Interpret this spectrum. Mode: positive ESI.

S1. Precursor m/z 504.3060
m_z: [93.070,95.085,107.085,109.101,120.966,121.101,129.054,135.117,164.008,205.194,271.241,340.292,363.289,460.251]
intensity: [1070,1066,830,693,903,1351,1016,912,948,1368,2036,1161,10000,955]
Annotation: Lipid: LPE 20:3 (C25H46NO7P, [M+H]+). Double-bond position and branching are not determined. Eluted at 1232 s.
Fragment ions: 93.070 C7H9+; 95.085 C7H11+; 107.085 C8H11+; 109.101 C8H13+; 121.101 C9H13+; 129.054 C6H9O3+; 135.117 C10H15+; 205.194 C15H25+; 271.241 C20H31+; 363.289 C23H39O3+

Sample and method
Organism: Homo sapiens
Mass spectrometer: LTQ Orbitrap Velos
Material: primary human airway epithelial cells
Treatment: icMERS-CoV infection
Time: 36 h
Method: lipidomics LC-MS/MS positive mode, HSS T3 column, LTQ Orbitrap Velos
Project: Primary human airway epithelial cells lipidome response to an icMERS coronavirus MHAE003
